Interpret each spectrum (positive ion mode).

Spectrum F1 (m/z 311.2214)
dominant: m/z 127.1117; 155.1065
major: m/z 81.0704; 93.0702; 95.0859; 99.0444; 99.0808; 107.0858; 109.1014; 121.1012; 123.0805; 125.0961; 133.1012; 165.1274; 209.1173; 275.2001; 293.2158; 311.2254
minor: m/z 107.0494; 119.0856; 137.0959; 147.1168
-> The ion is C18H31O4+. It comes off at 4.6 min.
Peaks:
311.2254 precursor
275.2001 C18H27O2+ (2 H2O lost)
209.1173 C12H17O3+
165.1274 C11H17O+
155.1065 C9H15O2+
147.1168 C11H15+
137.0959 C9H13O+
133.1012 C10H13+
127.1117 C8H15O+
121.1012 C9H13+
119.0856 C9H11+
109.1014 C8H13+
107.0858 C8H11+
107.0494 C7H7O+
99.0808 C6H11O+
99.0444 C5H7O2+
95.0859 C7H11+
93.0702 C7H9+
81.0704 C6H9+

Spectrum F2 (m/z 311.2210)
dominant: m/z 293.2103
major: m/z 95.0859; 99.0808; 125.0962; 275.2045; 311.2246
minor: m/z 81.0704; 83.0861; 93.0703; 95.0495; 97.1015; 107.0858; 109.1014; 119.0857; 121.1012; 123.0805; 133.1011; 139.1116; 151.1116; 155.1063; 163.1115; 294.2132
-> The ion is C18H31O4+. It comes off at 4.1 min.
Peaks:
311.2246 precursor
293.2103 C18H29O3+ (H2O lost)
163.1115 C11H15O+
155.1063 C9H15O2+
151.1116 C10H15O+
139.1116 C9H15O+
133.1011 C10H13+
121.1012 C9H13+
119.0857 C9H11+
109.1014 C8H13+
107.0858 C8H11+
99.0808 C6H11O+
97.1015 C7H13+
95.0859 C7H11+
95.0495 C6H7O+
93.0703 C7H9+
83.0861 C6H11+
81.0704 C6H9+

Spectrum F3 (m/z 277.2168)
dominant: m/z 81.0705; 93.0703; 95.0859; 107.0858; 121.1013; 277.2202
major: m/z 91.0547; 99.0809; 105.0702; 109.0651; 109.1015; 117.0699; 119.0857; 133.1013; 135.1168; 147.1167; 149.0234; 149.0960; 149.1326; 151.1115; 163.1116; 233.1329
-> No annotation. It comes off at 4.7 min.

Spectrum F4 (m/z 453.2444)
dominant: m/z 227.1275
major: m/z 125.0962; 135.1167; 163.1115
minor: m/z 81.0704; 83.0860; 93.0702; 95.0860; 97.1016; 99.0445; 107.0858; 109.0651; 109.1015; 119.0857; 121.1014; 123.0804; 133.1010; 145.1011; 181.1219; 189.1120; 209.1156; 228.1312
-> The ion is C22H38NaO8+. Another ion of the same compound would help confirm this. It comes off at 4.4 min.
Peaks:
227.1275 C12H19O4+
209.1156 C10H18NaO3+
189.1120 C9H17O4+
181.1219 C11H17O2+
163.1115 C11H15O+
145.1011 C11H13+
135.1167 C10H15+
133.1010 C10H13+
121.1014 C9H13+
119.0857 C9H11+
109.1015 C8H13+
109.0651 C7H9O+
107.0858 C8H11+
99.0445 C5H7O2+
97.1016 C7H13+
95.0860 C7H11+
93.0702 C7H9+
83.0860 C6H11+
81.0704 C6H9+

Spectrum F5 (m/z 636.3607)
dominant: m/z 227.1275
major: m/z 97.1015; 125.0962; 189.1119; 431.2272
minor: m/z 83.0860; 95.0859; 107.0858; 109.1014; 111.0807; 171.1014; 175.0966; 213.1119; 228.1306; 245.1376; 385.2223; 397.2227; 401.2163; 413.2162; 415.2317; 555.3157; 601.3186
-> Ion C30H54NO13+, likely [M+NH4]+ of C30H50O13; structure open. It comes off at 4.5 min.
Peaks:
555.3157 C29H47O10+ (CH7NO3 lost)
431.2272 C21H35O9+
415.2317 C21H35O8+
413.2162 C21H33O8+
401.2163 C20H33O8+
397.2227 C21H33O7+
385.2223 C20H33O7+
245.1376 C12H21O5+
227.1275 C12H19O4+
213.1119 C11H17O4+
189.1119 C9H17O4+
175.0966 C8H15O4+
171.1014 C9H15O3+
111.0807 C7H11O+
109.1014 C8H13+
107.0858 C8H11+
97.1015 C7H13+
95.0859 C7H11+
83.0860 C6H11+

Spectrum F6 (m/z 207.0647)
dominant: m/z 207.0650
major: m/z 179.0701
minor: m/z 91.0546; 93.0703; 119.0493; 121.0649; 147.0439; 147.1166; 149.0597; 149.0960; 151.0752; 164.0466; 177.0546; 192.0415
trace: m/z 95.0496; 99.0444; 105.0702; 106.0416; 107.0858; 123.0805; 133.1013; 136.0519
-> The ion is C11H11O4+. It comes off at 4.3 min.
Peaks:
207.0650 precursor
192.0415 C10H8O4+•
179.0701 C10H11O3+ (CO lost)
177.0546 C10H9O3+ (CH2O lost)
164.0466 C9H8O3+•
151.0752 C9H11O2+ (C2O2 lost)
149.0597 C9H9O2+ (C2H2O2 lost)
147.0439 C9H7O2+ (C2H4O2 lost)
136.0519 C8H8O2+•
121.0649 C8H9O+ (C3H2O3 lost)
119.0493 C8H7O+ (C3H4O3 lost)
107.0858 C8H11+ (C3O4 lost)
106.0416 C7H6O+•
105.0702 C8H9+
99.0444 C5H7O2+
95.0496 C6H7O+
93.0703 C7H9+
91.0546 C7H7+

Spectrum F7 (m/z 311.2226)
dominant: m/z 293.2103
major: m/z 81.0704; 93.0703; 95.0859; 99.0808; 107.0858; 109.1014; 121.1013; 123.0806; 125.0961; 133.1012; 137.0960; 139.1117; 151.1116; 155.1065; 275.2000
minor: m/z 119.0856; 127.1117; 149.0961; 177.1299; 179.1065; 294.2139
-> The ion is C18H31O4+. It comes off at 4.2 min.
Peaks:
293.2103 C18H29O3+ (H2O lost)
275.2000 C18H27O2+ (2 H2O lost)
179.1065 C11H15O2+
155.1065 C9H15O2+
151.1116 C10H15O+
149.0961 C10H13O+
139.1117 C9H15O+
137.0960 C9H13O+
133.1012 C10H13+
127.1117 C8H15O+
121.1013 C9H13+
119.0856 C9H11+
109.1014 C8H13+
107.0858 C8H11+
99.0808 C6H11O+
95.0859 C7H11+
93.0703 C7H9+
81.0704 C6H9+

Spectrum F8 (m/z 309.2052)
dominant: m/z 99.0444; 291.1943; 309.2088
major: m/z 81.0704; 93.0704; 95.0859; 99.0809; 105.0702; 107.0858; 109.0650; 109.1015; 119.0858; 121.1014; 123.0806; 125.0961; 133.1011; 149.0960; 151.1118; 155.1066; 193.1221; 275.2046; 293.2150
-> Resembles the [M+H-H2O]+ spectrum of FA 18:3;O2 (m/z 293.2111); the precursor differs by +O. Ion formula C18H29O4+. The formula is firmer than the structure. It comes off at 4.3 min.
Peaks:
309.2088 precursor
291.1943 C18H27O3+ (H2O lost)
193.1221 C12H17O2+
151.1118 C10H15O+
149.0960 C10H13O+
133.1011 C10H13+
121.1014 C9H13+
119.0858 C9H11+
109.1015 C8H13+
109.0650 C7H9O+
107.0858 C8H11+
105.0702 C8H9+
99.0809 C6H11O+
99.0444 C5H7O2+
95.0859 C7H11+
93.0704 C7H9+
81.0704 C6H9+

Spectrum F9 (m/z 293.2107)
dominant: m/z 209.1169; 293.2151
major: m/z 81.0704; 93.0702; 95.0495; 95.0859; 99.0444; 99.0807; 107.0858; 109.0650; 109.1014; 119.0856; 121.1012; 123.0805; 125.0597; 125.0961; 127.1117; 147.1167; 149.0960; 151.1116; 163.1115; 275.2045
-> Unknown. It comes off at 4.1 min.

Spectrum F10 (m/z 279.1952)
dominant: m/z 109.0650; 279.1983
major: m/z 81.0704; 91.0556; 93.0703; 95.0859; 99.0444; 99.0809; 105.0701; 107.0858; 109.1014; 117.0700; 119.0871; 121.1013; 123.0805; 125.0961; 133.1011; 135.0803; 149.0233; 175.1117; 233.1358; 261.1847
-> No confident match or formula. It comes off at 4.2 min.

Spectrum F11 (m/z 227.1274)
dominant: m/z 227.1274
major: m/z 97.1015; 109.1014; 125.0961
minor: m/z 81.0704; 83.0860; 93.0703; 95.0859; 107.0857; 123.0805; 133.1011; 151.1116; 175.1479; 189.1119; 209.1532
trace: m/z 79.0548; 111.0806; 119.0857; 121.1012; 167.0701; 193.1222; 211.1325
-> The ion is C12H19O4+. May be an in-source fragment. It comes off at 4.1 min.
Peaks:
227.1274 precursor
189.1119 C9H17O4+ (C3H2 lost)
167.0701 C9H11O3+ (C3H8O lost)
151.1116 C10H15O+ (C2H4O3 lost)
133.1011 C10H13+ (C2H6O4 lost)
121.1012 C9H13+
119.0857 C9H11+
111.0806 C7H11O+
109.1014 C8H13+
107.0857 C8H11+
97.1015 C7H13+
95.0859 C7H11+
93.0703 C7H9+
83.0860 C6H11+
81.0704 C6H9+
79.0548 C6H7+

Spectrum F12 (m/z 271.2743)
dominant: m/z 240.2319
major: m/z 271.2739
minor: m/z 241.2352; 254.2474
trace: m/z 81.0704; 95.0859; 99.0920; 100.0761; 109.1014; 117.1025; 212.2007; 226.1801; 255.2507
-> Ion C16H35N2O+, likely [M+H]+ of C16H34N2O; structure open. It comes off at 4.5 min.
Chance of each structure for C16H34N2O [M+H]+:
N-[3-(methylamino)propyl]dodecanamide, CCCCCCCCCCCC(=O)NCCCNC (25%)
not listed (75%)
Peaks:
271.2739 precursor
254.2474 C16H32NO+ (NH3 lost)
240.2319 C15H30NO+ (CH5N lost)
212.2007 C13H26NO+ (C3H9N lost)
109.1014 C8H13+
100.0761 C5H10NO+
99.0920 C5H11N2+
95.0859 C7H11+
81.0704 C6H9+

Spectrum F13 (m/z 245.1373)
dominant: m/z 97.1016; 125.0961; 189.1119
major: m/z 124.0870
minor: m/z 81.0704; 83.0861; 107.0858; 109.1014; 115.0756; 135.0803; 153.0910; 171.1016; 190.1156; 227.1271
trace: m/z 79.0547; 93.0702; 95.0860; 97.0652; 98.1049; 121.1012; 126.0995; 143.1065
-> No annotation. It comes off at 4.1 min.

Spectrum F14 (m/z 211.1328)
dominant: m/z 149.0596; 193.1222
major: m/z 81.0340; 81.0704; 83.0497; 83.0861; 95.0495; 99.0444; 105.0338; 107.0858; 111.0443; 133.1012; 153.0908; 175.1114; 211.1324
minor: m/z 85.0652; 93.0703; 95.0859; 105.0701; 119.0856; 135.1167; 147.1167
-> The ion is C12H19O3+. It comes off at 4.2 min.
Peaks:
211.1324 precursor
193.1222 C12H17O2+ (H2O lost)
175.1114 C12H15O+ (2 H2O lost)
153.0908 C9H13O2+ (C3H6O lost)
149.0596 C9H9O2+ (C3H10O lost)
147.1167 C11H15+ (CH2O2 + H2O lost)
135.1167 C10H15+ (C2H4O3 lost)
133.1012 C10H13+ (C2H6O3 lost)
119.0856 C9H11+ (C3H8O3 lost)
111.0443 C6H7O2+
107.0858 C8H11+
105.0701 C8H9+
105.0338 C7H5O+
99.0444 C5H7O2+
95.0859 C7H11+
95.0495 C6H7O+
93.0703 C7H9+
85.0652 C5H9O+
83.0861 C6H11+
83.0497 C5H7O+
81.0704 C6H9+
81.0340 C5H5O+

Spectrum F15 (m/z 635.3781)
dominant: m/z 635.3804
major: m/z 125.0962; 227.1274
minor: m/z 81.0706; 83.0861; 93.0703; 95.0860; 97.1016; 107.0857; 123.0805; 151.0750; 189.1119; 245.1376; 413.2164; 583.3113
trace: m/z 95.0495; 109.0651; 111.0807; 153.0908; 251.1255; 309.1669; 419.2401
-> C35H55O10+ fits the precursor and fragments; [M+H]+ of C35H54O10. Structure not assigned. It comes off at 4.2 min.
Peaks:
635.3804 precursor
413.2164 C21H33O8+
245.1376 C12H21O5+
227.1274 C12H19O4+
189.1119 C9H17O4+
153.0908 C9H13O2+
151.0750 C9H11O2+
111.0807 C7H11O+
109.0651 C7H9O+
107.0857 C8H11+
97.1016 C7H13+
95.0860 C7H11+
95.0495 C6H7O+
93.0703 C7H9+
83.0861 C6H11+
81.0706 C6H9+

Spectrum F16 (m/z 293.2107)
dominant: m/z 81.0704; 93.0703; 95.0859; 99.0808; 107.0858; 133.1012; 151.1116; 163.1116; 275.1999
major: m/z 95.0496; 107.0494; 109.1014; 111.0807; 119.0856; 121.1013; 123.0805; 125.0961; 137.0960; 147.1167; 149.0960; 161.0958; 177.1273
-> Not annotated. It comes off at 4.7 min.

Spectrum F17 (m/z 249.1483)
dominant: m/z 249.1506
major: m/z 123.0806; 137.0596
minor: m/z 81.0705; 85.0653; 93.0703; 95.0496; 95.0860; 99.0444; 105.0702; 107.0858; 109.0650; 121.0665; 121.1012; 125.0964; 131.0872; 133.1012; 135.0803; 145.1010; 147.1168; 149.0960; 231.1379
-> Not annotated. It comes off at 4.2 min.

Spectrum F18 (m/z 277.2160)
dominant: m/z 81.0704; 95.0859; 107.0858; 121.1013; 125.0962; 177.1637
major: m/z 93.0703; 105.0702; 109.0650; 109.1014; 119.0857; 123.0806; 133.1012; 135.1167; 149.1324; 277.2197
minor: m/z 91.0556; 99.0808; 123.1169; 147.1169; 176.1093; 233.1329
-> The ion is C18H29O2+. It comes off at 4.5 min.
Peaks:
177.1637 C13H21+
149.1324 C11H17+
147.1169 C11H15+
135.1167 C10H15+
133.1012 C10H13+
123.1169 C9H15+
121.1013 C9H13+
119.0857 C9H11+
109.1014 C8H13+
109.0650 C7H9O+
107.0858 C8H11+
105.0702 C8H9+
99.0808 C6H11O+
95.0859 C7H11+
93.0703 C7H9+
81.0704 C6H9+

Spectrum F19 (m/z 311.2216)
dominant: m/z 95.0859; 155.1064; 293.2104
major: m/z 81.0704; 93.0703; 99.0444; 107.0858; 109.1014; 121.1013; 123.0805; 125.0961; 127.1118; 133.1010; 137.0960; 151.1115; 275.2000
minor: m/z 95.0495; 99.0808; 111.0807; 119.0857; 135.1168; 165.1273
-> The ion is C18H31O4+. It comes off at 4.7 min.
Peaks:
293.2104 C18H29O3+ (H2O lost)
275.2000 C18H27O2+ (2 H2O lost)
165.1273 C11H17O+
155.1064 C9H15O2+
151.1115 C10H15O+
137.0960 C9H13O+
135.1168 C10H15+
133.1010 C10H13+
127.1118 C8H15O+
121.1013 C9H13+
119.0857 C9H11+
111.0807 C7H11O+
109.1014 C8H13+
107.0858 C8H11+
99.0808 C6H11O+
99.0444 C5H7O2+
95.0859 C7H11+
95.0495 C6H7O+
93.0703 C7H9+
81.0704 C6H9+

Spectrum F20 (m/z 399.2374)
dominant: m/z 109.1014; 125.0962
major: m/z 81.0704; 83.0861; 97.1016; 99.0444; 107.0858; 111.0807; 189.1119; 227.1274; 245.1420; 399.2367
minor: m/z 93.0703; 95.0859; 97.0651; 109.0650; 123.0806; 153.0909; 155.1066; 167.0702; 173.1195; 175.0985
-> The ion is C21H35O7+. It comes off at 4.2 min.
Peaks:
399.2367 precursor
227.1274 C12H19O4+
189.1119 C9H17O4+
167.0702 C9H11O3+
155.1066 C9H15O2+
153.0909 C9H13O2+
111.0807 C7H11O+
109.1014 C8H13+
109.0650 C7H9O+
107.0858 C8H11+
99.0444 C5H7O2+
97.1016 C7H13+
97.0651 C6H9O+
95.0859 C7H11+
93.0703 C7H9+
83.0861 C6H11+
81.0704 C6H9+

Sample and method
Listed for the study as a whole: Homo sapiens, environmental samples
Acquired on: Orbitrap (Q-Exactive)
Preparation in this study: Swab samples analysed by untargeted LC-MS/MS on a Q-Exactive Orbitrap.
Study design: Runs are organised into five groups on two plates, with blanks and QC runs.
Material: swab
Accession: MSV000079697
